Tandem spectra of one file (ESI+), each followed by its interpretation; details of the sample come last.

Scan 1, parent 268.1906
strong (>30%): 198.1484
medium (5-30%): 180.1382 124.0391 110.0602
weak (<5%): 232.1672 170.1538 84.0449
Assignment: Ion C15H26NO3+, likely [M+H]+ of C15H25NO3; structure open. RT = 47.3 min.
Assigned peaks: 84.0449 = C4H6NO+; 110.0602 = C6H8NO+; 124.0391 = C6H6NO2+; 170.1538 = C10H20NO+ (loss of C5H6O2); 180.1382 = C11H18NO+ (loss of C4H8O2); 198.1484 = C11H20NO2+ (loss of C4H6O); 232.1672 = C15H22NO+ (loss of 2 H2O)

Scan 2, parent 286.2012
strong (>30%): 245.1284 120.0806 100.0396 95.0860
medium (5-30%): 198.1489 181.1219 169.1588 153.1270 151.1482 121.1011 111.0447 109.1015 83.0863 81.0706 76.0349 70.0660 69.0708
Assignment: The ion is C15H28NO4+. RT = 47.3 min.
Assigned peaks: 69.0708 = C5H9+; 70.0660 = C4H8N+; 81.0706 = C6H9+; 83.0863 = C6H11+; 95.0860 = C7H11+; 100.0396 = C4H6NO2+; 109.1015 = C8H13+; 111.0447 = C6H7O2+; 120.0806 = C8H10N+; 121.1011 = C9H13+; 151.1482 = C11H19+; 153.1270 = C10H17O+; 169.1588 = C11H21O+; 181.1219 = C11H17O2+; 198.1489 = C11H20NO2+ (loss of C4H8O2)

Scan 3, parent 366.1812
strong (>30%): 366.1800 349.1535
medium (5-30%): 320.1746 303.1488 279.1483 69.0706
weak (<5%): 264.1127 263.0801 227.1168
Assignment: Ion C21H24N3O3+, likely [M+H]+ of C21H23N3O3; structure open. RT = 47.3 min.
Assigned peaks: 69.0706 = C5H9+; 264.1127 = C16H14N3O+; 279.1483 = C18H19N2O+ (loss of C3H5NO2); 303.1488 = C20H19N2O+ (loss of CH5NO2); 320.1746 = C20H22N3O+ (loss of CH2O2); 349.1535 = C21H21N2O3+ (loss of NH3); 366.1800 = C21H24N3O3+ (precursor)

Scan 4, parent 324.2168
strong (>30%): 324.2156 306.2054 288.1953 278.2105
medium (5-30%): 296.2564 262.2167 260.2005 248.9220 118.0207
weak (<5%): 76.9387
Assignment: The ion is C18H30NO4+. RT = 47.3 min.
Assigned peaks: 260.2005 = C17H26NO+ (loss of CH2O2 + H2O); 262.2167 = C17H28NO+ (loss of CH2O3); 278.2105 = C17H28NO2+ (loss of CH2O2); 288.1953 = C18H26NO2+ (loss of 2 H2O); 306.2054 = C18H28NO3+ (loss of H2O); 324.2156 = C18H30NO4+ (precursor)

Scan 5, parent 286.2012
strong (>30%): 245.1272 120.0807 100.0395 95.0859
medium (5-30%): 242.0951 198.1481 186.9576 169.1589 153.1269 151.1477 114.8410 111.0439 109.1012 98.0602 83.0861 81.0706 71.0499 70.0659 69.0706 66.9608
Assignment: The ion is C15H28NO4+. RT = 47.3 min.
Assigned peaks: 69.0706 = C5H9+; 70.0659 = C4H8N+; 71.0499 = C4H7O+; 81.0706 = C6H9+; 83.0861 = C6H11+; 95.0859 = C7H11+; 98.0602 = C5H8NO+; 100.0395 = C4H6NO2+; 109.1012 = C8H13+; 111.0439 = C6H7O2+; 120.0807 = C8H10N+; 151.1477 = C11H19+; 153.1269 = C10H17O+; 169.1589 = C11H21O+; 198.1481 = C11H20NO2+ (loss of C4H8O2)

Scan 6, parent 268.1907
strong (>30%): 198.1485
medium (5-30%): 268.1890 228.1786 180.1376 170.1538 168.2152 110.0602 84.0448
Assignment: Ion C15H26NO3+, likely [M+H]+ of C15H25NO3; structure open. RT = 47.3 min.
Assigned peaks: 84.0448 = C4H6NO+; 110.0602 = C6H8NO+; 170.1538 = C10H20NO+ (loss of C5H6O2); 180.1376 = C11H18NO+ (loss of C4H8O2); 198.1485 = C11H20NO2+ (loss of C4H6O); 268.1890 = C15H26NO3+ (precursor)

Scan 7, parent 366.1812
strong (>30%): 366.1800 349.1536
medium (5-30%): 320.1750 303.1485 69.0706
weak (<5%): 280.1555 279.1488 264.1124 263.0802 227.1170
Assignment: Ion C21H24N3O3+, likely [M+H]+ of C21H23N3O3; structure open. RT = 47.3 min.
Assigned peaks: 69.0706 = C5H9+; 279.1488 = C18H19N2O+ (loss of C3H5NO2); 303.1485 = C20H19N2O+ (loss of CH5NO2); 320.1750 = C20H22N3O+ (loss of CH2O2); 349.1536 = C21H21N2O3+ (loss of NH3); 366.1800 = C21H24N3O3+ (precursor)

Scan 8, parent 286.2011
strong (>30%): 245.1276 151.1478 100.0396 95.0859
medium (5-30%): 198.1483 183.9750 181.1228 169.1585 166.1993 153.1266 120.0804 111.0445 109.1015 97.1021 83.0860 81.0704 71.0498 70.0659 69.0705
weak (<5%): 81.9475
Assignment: The ion is C15H28NO4+. RT = 47.3 min.
Assigned peaks: 69.0705 = C5H9+; 70.0659 = C4H8N+; 71.0498 = C4H7O+; 81.0704 = C6H9+; 83.0860 = C6H11+; 95.0859 = C7H11+; 97.1021 = C7H13+; 100.0396 = C4H6NO2+; 109.1015 = C8H13+; 111.0445 = C6H7O2+; 120.0804 = C8H10N+; 151.1478 = C11H19+; 153.1266 = C10H17O+; 169.1585 = C11H21O+; 181.1228 = C11H17O2+; 198.1483 = C11H20NO2+ (loss of C4H8O2)

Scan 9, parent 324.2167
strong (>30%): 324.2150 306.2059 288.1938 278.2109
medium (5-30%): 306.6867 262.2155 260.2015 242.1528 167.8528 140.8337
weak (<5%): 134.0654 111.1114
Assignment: The ion is C18H30NO4+. RT = 47.3 min.
Assigned peaks: 242.1528 = C16H20NO+ (loss of C2H10O3); 260.2015 = C17H26NO+ (loss of CH2O2 + H2O); 262.2155 = C17H28NO+ (loss of CH2O3); 278.2109 = C17H28NO2+ (loss of CH2O2); 288.1938 = C18H26NO2+ (loss of 2 H2O); 306.2059 = C18H28NO3+ (loss of H2O); 324.2150 = C18H30NO4+ (precursor)

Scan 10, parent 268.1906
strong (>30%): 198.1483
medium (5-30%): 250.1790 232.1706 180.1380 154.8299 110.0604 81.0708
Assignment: Ion C15H26NO3+, likely [M+H]+ of C15H25NO3; structure open. RT = 47.3 min.
Assigned peaks: 81.0708 = C6H9+; 110.0604 = C6H8NO+; 180.1380 = C11H18NO+ (loss of C4H8O2); 198.1483 = C11H20NO2+ (loss of C4H6O); 232.1706 = C15H22NO+ (loss of 2 H2O); 250.1790 = C15H24NO2+ (loss of H2O)

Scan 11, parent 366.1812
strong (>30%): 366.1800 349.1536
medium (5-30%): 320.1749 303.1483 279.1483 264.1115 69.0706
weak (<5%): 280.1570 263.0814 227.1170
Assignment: Ion C21H24N3O3+, likely [M+H]+ of C21H23N3O3; structure open. RT = 47.3 min.
Assigned peaks: 69.0706 = C5H9+; 264.1115 = C16H14N3O+; 279.1483 = C18H19N2O+ (loss of C3H5NO2); 303.1483 = C20H19N2O+ (loss of CH5NO2); 320.1749 = C20H22N3O+ (loss of CH2O2); 349.1536 = C21H21N2O3+ (loss of NH3); 366.1800 = C21H24N3O3+ (precursor)

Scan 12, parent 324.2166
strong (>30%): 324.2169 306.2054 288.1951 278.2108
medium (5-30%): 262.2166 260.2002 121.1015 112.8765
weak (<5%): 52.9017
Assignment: The ion is C18H30NO4+. RT = 47.3 min.
Assigned peaks: 121.1015 = C9H13+; 260.2002 = C17H26NO+ (loss of CH2O2 + H2O); 262.2166 = C17H28NO+ (loss of CH2O3); 278.2108 = C17H28NO2+ (loss of CH2O2); 288.1951 = C18H26NO2+ (loss of 2 H2O); 306.2054 = C18H28NO3+ (loss of H2O); 324.2169 = C18H30NO4+ (precursor)

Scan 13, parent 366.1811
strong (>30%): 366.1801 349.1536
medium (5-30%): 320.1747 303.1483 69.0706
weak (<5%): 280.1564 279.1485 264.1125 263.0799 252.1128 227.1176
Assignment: Ion C21H24N3O3+, likely [M+H]+ of C21H23N3O3; structure open. RT = 47.3 min.
Assigned peaks: 69.0706 = C5H9+; 279.1485 = C18H19N2O+ (loss of C3H5NO2); 303.1483 = C20H19N2O+ (loss of CH5NO2); 320.1747 = C20H22N3O+ (loss of CH2O2); 349.1536 = C21H21N2O3+ (loss of NH3); 366.1801 = C21H24N3O3+ (precursor)

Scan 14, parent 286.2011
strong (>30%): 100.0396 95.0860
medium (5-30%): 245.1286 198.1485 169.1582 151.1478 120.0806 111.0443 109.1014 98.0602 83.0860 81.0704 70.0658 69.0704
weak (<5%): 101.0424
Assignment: The ion is C15H28NO4+. RT = 47.3 min.
Assigned peaks: 69.0704 = C5H9+; 70.0658 = C4H8N+; 81.0704 = C6H9+; 83.0860 = C6H11+; 95.0860 = C7H11+; 98.0602 = C5H8NO+; 100.0396 = C4H6NO2+; 109.1014 = C8H13+; 111.0443 = C6H7O2+; 120.0806 = C8H10N+; 151.1478 = C11H19+; 169.1582 = C11H21O+; 198.1485 = C11H20NO2+ (loss of C4H8O2)

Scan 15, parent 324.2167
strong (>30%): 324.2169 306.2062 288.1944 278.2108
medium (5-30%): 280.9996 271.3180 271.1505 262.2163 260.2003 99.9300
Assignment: The ion is C18H30NO4+. RT = 47.4 min.
Assigned peaks: 260.2003 = C17H26NO+ (loss of CH2O2 + H2O); 262.2163 = C17H28NO+ (loss of CH2O3); 278.2108 = C17H28NO2+ (loss of CH2O2); 288.1944 = C18H26NO2+ (loss of 2 H2O); 306.2062 = C18H28NO3+ (loss of H2O); 324.2169 = C18H30NO4+ (precursor)

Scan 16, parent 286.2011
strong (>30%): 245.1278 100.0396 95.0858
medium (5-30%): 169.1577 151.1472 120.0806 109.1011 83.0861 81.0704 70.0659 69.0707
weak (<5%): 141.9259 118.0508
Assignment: The ion is C15H28NO4+. RT = 47.4 min.
Assigned peaks: 69.0707 = C5H9+; 70.0659 = C4H8N+; 81.0704 = C6H9+; 83.0861 = C6H11+; 95.0858 = C7H11+; 100.0396 = C4H6NO2+; 109.1011 = C8H13+; 118.0508 = C4H8NO3+; 120.0806 = C8H10N+; 151.1472 = C11H19+; 169.1577 = C11H21O+

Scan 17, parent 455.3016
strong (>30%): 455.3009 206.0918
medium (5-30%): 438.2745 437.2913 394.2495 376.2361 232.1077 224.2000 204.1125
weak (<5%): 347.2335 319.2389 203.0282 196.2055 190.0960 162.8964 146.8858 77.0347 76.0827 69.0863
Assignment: The ion is C26H39N4O3+. RT = 47.4 min.
Assigned peaks: 190.0960 = C10H12N3O+; 196.2055 = C13H26N+; 204.1125 = C11H14N3O+; 206.0918 = C10H12N3O2+; 224.2000 = C14H26NO+; 232.1077 = C12H14N3O2+; 376.2361 = C24H30N3O+ (loss of C2H9NO2); 394.2495 = C24H32N3O2+ (loss of C2H7NO); 437.2913 = C26H37N4O2+ (loss of H2O); 438.2745 = C26H36N3O3+ (loss of NH3); 455.3009 = C26H39N4O3+ (precursor)

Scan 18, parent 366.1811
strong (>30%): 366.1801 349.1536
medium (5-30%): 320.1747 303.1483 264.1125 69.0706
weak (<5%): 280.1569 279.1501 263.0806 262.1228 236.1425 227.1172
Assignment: Ion C21H24N3O3+, likely [M+H]+ of C21H23N3O3; structure open. RT = 47.4 min.
Assigned peaks: 69.0706 = C5H9+; 264.1125 = C16H14N3O+; 279.1501 = C18H19N2O+ (loss of C3H5NO2); 303.1483 = C20H19N2O+ (loss of CH5NO2); 320.1747 = C20H22N3O+ (loss of CH2O2); 349.1536 = C21H21N2O3+ (loss of NH3); 366.1801 = C21H24N3O3+ (precursor)

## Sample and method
Organism or sample type: Streptomyces coelicolor
Mass spectrometer: Diones UltiMate 3000
Preparation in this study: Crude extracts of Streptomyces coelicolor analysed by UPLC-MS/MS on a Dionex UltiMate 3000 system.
Data set: Streptomyces data August 2019
MassIVE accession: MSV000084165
